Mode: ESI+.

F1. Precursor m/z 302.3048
strong (>30%): 302.3046 [precursor]
medium (5-30%): 284.2947 [C18H38NO+] 106.0861 [C4H12NO2+] 88.0763 [C4H10NO+]
weak (<5%): 290.3336 285.2974 259.3145 258.2763 [C16H36NO+] 241.1184 240.2665 [C16H34N+] 199.9884 191.1084 189.0991 188.1518 174.1043 170.1741 166.8738 144.1054 135.0812 121.0126 107.0891 102.0931 [C5H12NO+]
Call: Composition C18H40NO2+; not identified further. Confidence 0.97. tR 354 s.

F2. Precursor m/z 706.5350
strong (>30%): 566.5209 565.5163 [C36H69O4+]
medium (5-30%): 567.5172 537.4957 407.3293 [C22H48O4P+] 401.9554 379.2826 [C23H39O4+] 351.2474 338.1864 [C18H29NO3P+] 313.2751 [C19H37O3+] 306.2475 296.2896 240.2392 239.2368 [C16H31O+] 184.8858 137.1311 [C10H17+] 115.1101 [C7H15O+] 109.1012 [C8H13+] 97.1175 95.0861 [C7H11+] 84.0950 81.0686 [C6H9+]
Call: [M+H]+ of PE 33:0, C38H76NO8P (rule-based lipid annotation). tR 531 s.

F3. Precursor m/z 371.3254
strong (>30%): 268.2624 [C17H34NO+]
medium (5-30%): 369.2954 323.7088 322.2548 313.2093 312.0214 295.1118 287.9372 269.2636 259.1064 251.0179 238.9595 211.2172 [C13H27N2+] 209.0997 209.0417 207.0577 194.8690 164.9178 153.0006 110.0779 109.0999 [C8H13+] 95.0852 [C7H11+]
Call: Composition C21H43N2O3+; not identified further. Confidence 0.93. tR 350 s.

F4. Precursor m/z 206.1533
strong (>30%): 105.0697 [C8H9+] 103.0534 [C8H7+]
medium (5-30%): 175.0727 149.0210 124.1105 [C8H14N+] 124.0883 106.0725 103.0989 77.0382 [C6H5+]
weak (<5%): 193.0881 190.1220 [C12H16NO+] 188.0774 176.1105 165.1239 149.1108 133.0667 [C9H9O+] 128.1015 108.0432 [C6H6NO+] 105.0456 104.0599 102.0922 [C5H12NO+] 91.0531 [C7H7+]
Call: Composition C13H20NO+; not identified further. Confidence 1.00. tR 595 s.

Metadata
Source given for the study: environmental samples
Instrument: maXis
Preparation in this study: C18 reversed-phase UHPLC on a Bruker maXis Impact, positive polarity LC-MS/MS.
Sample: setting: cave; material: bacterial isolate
Title: Cave Bacteria Metabolic Profiling
Keywords: Cave Bacteria
MassIVE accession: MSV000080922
